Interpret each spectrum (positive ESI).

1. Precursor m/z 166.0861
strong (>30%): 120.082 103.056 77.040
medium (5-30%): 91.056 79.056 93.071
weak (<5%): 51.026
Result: Phenylalanine, C9H11NO2, [M+H]+, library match (level 2). SMILES NC(Cc1ccccc1)C(=O)O. Class: Carboxylic acids and derivatives. Retention 75 s.
Assigned peaks: 120.082 = C8H10N+ phenylalanine immonium | 103.056 = C8H7+ (loss of CH5NO2) | 93.071 = C7H9+ (*Cc1ccccc1) | 91.056 = C7H7+ benzyl/tropylium | 79.056 = C6H7+ (*c1ccccc1) | 77.040 = C6H5+ phenyl

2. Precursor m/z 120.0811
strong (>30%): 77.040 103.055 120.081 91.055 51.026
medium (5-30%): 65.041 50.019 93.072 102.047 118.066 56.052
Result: Composition C8H10N+; not identified further. Likely class: Benzene and substituted derivatives. Possibly formed in the source. Retention 90 s.
Assigned peaks: 120.081 = C8H10N+ precursor | 103.055 = C8H7+ (loss of NH3) | 93.072 = C7H9+ (loss of HCN) | 91.055 = C7H7+ (loss of CH3N) | 77.040 = C6H5+ (loss of C2H5N)

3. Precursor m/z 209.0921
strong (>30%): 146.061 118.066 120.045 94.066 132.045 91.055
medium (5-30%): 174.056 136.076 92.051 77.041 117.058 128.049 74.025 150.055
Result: Neutral formula C10H12N2O3 ([M+H]+); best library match Kynurenine, SMILES Nc1ccccc1C(=O)CC(N)C(=O)O. Retention 102 s.
Assigned peaks: 174.056 = C10H8NO2+ (loss of H2O + NH3) | 150.055 = C8H8NO2+ (loss of C2H5NO) | 146.061 = C9H8NO+ (loss of CH5NO2) | 136.076 = C8H10NO+ (*CC(=O)c1ccccc1N) | 132.045 = C8H6NO+ (loss of C2H7NO2) | 128.049 = C9H6N+ (loss of CH7NO3) | 120.045 = C7H6NO+ (*C(=O)c1ccccc1N) | 118.066 = C8H8N+ (loss of C2H5NO3) | 94.066 = C6H8N+ (*c1ccccc1N) | 92.051 = C6H6N+ (*c1ccccc1N) | 91.055 = C7H7+ | 74.025 = C2H4NO2+

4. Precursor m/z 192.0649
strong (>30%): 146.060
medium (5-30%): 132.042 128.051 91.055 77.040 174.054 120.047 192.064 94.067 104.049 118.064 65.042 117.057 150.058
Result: Tentative: (2-oxo-2,3-dihydro-1H-indol-3-yl)acetic acid (C10H9NO3, [M+H]+), c1cccc2c1C(CC(=O)O)C(=O)N2, or a close isomer. Could also be 2-oxo-1,2,3,4-tetrahydroquinoline-4-carboxylic acid (O=C1CC(C(=O)O)c2ccccc2N1). (Indoles and derivatives). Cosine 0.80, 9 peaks. Retention 104 s.
Assigned peaks: 146.060 = C9H8NO+ (loss of CH2O2) | 128.051 = C9H6N+ (loss of CH2O2 + H2O) | 104.049 = C7H6N+ (loss of C3H4O3) | 91.055 = C7H7+ | 77.040 = C6H5+

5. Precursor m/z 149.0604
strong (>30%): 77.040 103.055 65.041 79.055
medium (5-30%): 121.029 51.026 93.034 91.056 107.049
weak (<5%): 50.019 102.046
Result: Composition C9H9O2+; not identified further. Retention 107 s.
Assigned peaks: 121.029 = C7H5O2+ (loss of C2H4) | 107.049 = C7H7O+ (loss of C2H2O) | 103.055 = C8H7+ (loss of CH2O2) | 93.034 = C6H5O+ (loss of C3H4O) | 91.056 = C7H7+ (loss of C2H2O2) | 79.055 = C6H7+ (loss of C3H2O2) | 77.040 = C6H5+ (loss of C3H4O2)

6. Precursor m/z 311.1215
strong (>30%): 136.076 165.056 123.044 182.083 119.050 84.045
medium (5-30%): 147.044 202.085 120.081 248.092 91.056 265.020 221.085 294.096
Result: [M+H]+ of C14H18N2O6. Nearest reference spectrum Glutamyltyrosine, NC(CCC(=O)NC(Cc1ccc(O)cc1)C(=O)O)C(=O)O; the fit is partial, so an isomer is as likely. Compound class: Organic acids and derivatives / Carboxylic acids and derivatives. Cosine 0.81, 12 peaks. Retention 110 s.
Assigned peaks: 294.096 = C14H16NO6+ (loss of NH3) | 248.092 = C13H14NO4+ (loss of CH5NO2) | 202.085 = C12H12NO2+ | 182.083 = C9H12NO3+ | 165.056 = C9H9O3+ | 147.044 = C9H7O2+ | 136.076 = C8H10NO+ | 123.044 = C7H7O2+ | 119.050 = C8H7O+ | 84.045 = C4H6NO+

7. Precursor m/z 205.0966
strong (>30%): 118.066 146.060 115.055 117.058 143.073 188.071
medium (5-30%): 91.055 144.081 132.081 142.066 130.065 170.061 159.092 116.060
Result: Putatively Tryptophan (C11H12N2O2, [M+H]+): NC(Cc1c[nH]c2ccccc12)C(=O)O. (Organoheterocyclic compounds / Indoles and derivatives). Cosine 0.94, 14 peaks. Retention 114 s.
Assigned peaks: 188.071 = C11H10NO2+ (loss of NH3) | 170.061 = C11H8NO+ (loss of H2O + NH3) | 159.092 = C10H11N2+ tryptophan immonium | 146.060 = C9H8NO+ (loss of C2H5NO) | 144.081 = C10H10N+ (loss of CH3NO2) | 142.066 = C10H8N+ (loss of CH5NO2) | 132.081 = C9H10N+ (*Cc1c[nH]c2ccccc12) | 130.065 = C9H8N+ indolylmethyl (quinolinium) | 118.066 = C8H8N+ (*c1c[nH]c2ccccc12) | 115.055 = C9H7+ (loss of C2H6N2O2) | 91.055 = C7H7+

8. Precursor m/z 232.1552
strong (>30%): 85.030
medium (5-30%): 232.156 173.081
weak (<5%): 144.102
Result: Composition C11H22NO4+; not identified further. Likely class: Fatty Acyls. Retention 120 s.
Assigned peaks: 232.156 = C11H22NO4+ precursor | 173.081 = C8H13O4+ (loss of C3H9N) | 144.102 = C7H14NO2+ (loss of C4H8O2) | 85.030 = C4H5O2+

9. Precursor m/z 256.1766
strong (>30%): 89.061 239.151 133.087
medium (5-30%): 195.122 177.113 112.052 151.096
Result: pentaethylene glycol, OCCOCCOCCOCCOCCO; C10H22O6, [M+NH4]+. No standard was run. Likely class: Organooxygen compounds. Retention 121 s.
Assigned peaks: 239.151 = C10H23O6+ (loss of NH3) | 177.113 = C8H17O4+ (*CCOCCOCCOCCO) | 151.096 = C6H15O4+ (*OCCOCCOCCO) | 133.087 = C6H13O3+ (*CCOCCOCCO) | 89.061 = C4H9O2+ (*CCOCCO)
Possible structures for C10H22O6 [M+NH4]+ (probability): pentaethylene glycol, OCCOCCOCCOCCOCCO (0.91) | none of these (0.09)

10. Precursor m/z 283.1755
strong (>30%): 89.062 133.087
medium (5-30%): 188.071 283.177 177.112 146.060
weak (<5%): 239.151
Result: Neutral formula C12H26O7 ([M+H]+); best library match Hexaethylene glycol, SMILES OCCOCCOCCOCCOCCOCCO. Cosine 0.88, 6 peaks. Retention 123 s.
Assigned peaks: 283.177 = C12H27O7+ precursor | 239.151 = C10H23O6+ (loss of C2H4O) | 177.112 = C8H17O4+ (*CCOCCOCCOCCO) | 133.087 = C6H13O3+ (*CCOCCOCCO)

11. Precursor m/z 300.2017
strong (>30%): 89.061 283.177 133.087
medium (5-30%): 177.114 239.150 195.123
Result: Hexaethylene glycol, OCCOCCOCCOCCOCCOCCO; C12H26O7, [M+NH4]+. No standard was run. Likely class: Organooxygen compounds. Retention 123 s.
Assigned peaks: 283.177 = C12H27O7+ (loss of NH3) | 239.150 = C10H23O6+ (*OCCOCCOCCOCCOCCO) | 195.123 = C8H19O5+ (*OCCOCCOCCOCCO) | 133.087 = C6H13O3+ (*CCOCCOCCO) | 89.061 = C4H9O2+ (*CCOCCO)
Possible structures for C12H26O7 [M+NH4]+ (probability): Hexaethylene glycol, OCCOCCOCCOCCOCCOCCO (0.95) | none of these (0.05)

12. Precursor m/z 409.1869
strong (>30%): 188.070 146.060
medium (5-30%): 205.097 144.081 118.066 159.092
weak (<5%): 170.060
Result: Composition C22H25N4O4+; not identified further. Likely class: Indoles and derivatives. Retention 124 s.
Assigned peaks: 205.097 = C11H13N2O2+ | 170.060 = C11H8NO+ | 159.092 = C10H11N2+ | 146.060 = C9H8NO+ | 144.081 = C10H10N+ | 118.066 = C8H8N+
Possible structures for C11H12N2O2 [2M+H]+ (probability): Tryptophan, NC(Cc1c[nH]c2ccccc12)C(=O)O (0.30) | none of these (0.70)

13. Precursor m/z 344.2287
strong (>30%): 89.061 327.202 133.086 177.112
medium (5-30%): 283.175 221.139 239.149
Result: heptaethylene glycol, OCCOCCOCCOCCOCCOCCOCCO; C14H30O8, [M+NH4]+. No standard was run. Retention 128 s.
Assigned peaks: 327.202 = C14H31O8+ (loss of NH3) | 283.175 = C12H27O7+ (*OCCOCCOCCOCCOCCOCCO) | 239.149 = C10H23O6+ (*OCCOCCOCCOCCOCCO) | 177.112 = C8H17O4+ (*CCOCCOCCOCCO) | 133.086 = C6H13O3+ (*CCOCCOCCO) | 89.061 = C4H9O2+ (*CCOCCO)
Possible structures for C14H30O8 [M+NH4]+ (probability): heptaethylene glycol, OCCOCCOCCOCCOCCOCCOCCO (0.95) | none of these (0.05)

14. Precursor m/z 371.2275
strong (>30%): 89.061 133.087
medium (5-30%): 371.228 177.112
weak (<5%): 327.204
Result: Octaethylene glycol, OCCOCCOCCOCCOCCOCCOCCOCCO; C16H34O9, [M+H]+. No standard was run. Likely class: Organooxygen compounds. Retention 131 s.
Assigned peaks: 371.228 = C16H35O9+ precursor | 327.204 = C14H31O8+ (loss of C2H4O) | 177.112 = C8H17O4+ (*CCOCCOCCOCCO) | 133.087 = C6H13O3+ (*CCOCCOCCO) | 89.061 = C4H9O2+ (*CCOCCO)
Possible structures for C16H34O9 [M+H]+ (probability): Octaethylene glycol, OCCOCCOCCOCCOCCOCCOCCOCCO (0.91) | none of these (0.09)

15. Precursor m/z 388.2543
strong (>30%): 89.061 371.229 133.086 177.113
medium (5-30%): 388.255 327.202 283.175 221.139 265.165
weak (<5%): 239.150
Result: Octaethylene glycol, OCCOCCOCCOCCOCCOCCOCCOCCO; C16H34O9, [M+NH4]+. No standard was run. Likely class: Organooxygen compounds. Retention 131 s.
Assigned peaks: 388.255 = C16H38NO9+ precursor | 371.229 = C16H35O9+ (loss of NH3) | 327.202 = C14H31O8+ (*OCCOCCOCCOCCOCCOCCOCCO) | 283.175 = C12H27O7+ (*OCCOCCOCCOCCOCCOCCO) | 239.150 = C10H23O6+ (*OCCOCCOCCOCCOCCO) | 177.113 = C8H17O4+ (*CCOCCOCCOCCO) | 133.086 = C6H13O3+ (*CCOCCOCCO) | 89.061 = C4H9O2+ (*CCOCCO)
Possible structures for C16H34O9 [M+NH4]+ (probability): Octaethylene glycol, OCCOCCOCCOCCOCCOCCOCCOCCO (0.92) | none of these (0.08)

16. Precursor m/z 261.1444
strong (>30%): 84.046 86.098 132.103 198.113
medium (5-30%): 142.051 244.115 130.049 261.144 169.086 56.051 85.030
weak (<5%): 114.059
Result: gamma-Glutamylleucine, C11H20N2O5, [M+H]+, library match (level 2). SMILES CC(C)CC(NC(=O)CCC(N)C(=O)O)C(=O)O A positional isomer or stereoisomer could give the same spectrum. Compound class: Organic acids and derivatives / Carboxylic acids and derivatives. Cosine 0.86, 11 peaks. Retention 133 s.
Assigned peaks: 261.144 = C11H21N2O5+ precursor | 198.113 = C10H16NO3+ (loss of CH5NO2) | 169.086 = C9H13O3+ (loss of C2H8N2O2) | 142.051 = C6H8NO3+ | 132.103 = C6H14NO2+ | 130.049 = C5H8NO3+ | 86.098 = C5H12N+ | 84.046 = C4H6NO+

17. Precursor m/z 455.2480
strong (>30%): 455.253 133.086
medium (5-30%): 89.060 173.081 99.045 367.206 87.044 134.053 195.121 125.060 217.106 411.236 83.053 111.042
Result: Composition C20H39O11+; not identified further. Retention 134 s.
Assigned peaks: 455.253 = C20H39O11+ precursor | 217.106 = C10H17O5+ | 173.081 = C8H13O4+ | 133.086 = C6H13O3+ | 125.060 = C7H9O2+ | 99.045 = C5H7O2+ | 89.060 = C4H9O2+ | 87.044 = C4H7O2+

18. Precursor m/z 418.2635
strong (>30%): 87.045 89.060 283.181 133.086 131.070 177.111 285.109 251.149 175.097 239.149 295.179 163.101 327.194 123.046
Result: Composition C17H40NO10+; not identified further. Retention 135 s.
Assigned peaks: 239.149 = C10H23O6+ | 175.097 = C8H15O4+ | 133.086 = C6H13O3+ | 131.070 = C6H11O3+ | 123.046 = C7H7O2+ | 89.060 = C4H9O2+ | 87.045 = C4H7O2+

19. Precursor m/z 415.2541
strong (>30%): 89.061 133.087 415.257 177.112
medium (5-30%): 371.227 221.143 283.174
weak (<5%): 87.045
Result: [M+H]+ of Nonaethylene glycol (C18H38O10); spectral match. OCCOCCOCCOCCOCCOCCOCCOCCOCCO. Retention 136 s.
Assigned peaks: 415.257 = C18H39O10+ precursor | 371.227 = C16H35O9+ (loss of C2H4O) | 283.174 = C12H27O7+ (*OCCOCCOCCOCCOCCOCCO) | 177.112 = C8H17O4+ (*CCOCCOCCOCCO) | 133.087 = C6H13O3+ (*CCOCCOCCO) | 89.061 = C4H9O2+ (*CCOCCO) | 87.045 = C4H7O2+

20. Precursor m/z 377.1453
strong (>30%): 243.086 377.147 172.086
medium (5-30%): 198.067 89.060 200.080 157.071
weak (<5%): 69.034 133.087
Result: Level 3: C17H20N4O6 | [M+H]+ | Riboflavin or isomer | Cc1cc2nc3c(=O)[nH]c(=O)nc-3n(CC(O)C(O)C(O)CO)c2cc1C. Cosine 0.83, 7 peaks. Retention 137 s.
Assigned peaks: 377.147 = C17H21N4O6+ precursor | 198.067 = C11H8N3O+ | 172.086 = C10H10N3+ | 69.034 = C4H5O+

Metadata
Source: Homo sapiens
Instrument: Q-Tof Premier
Study design: Serum metabolomics of human samples analysed by LC-MS on a Q-Tof Premier.
Run details: method: Q-Tof Premier; material: serum
Data set: serum metabolomics
Tags: serum, metabolomics
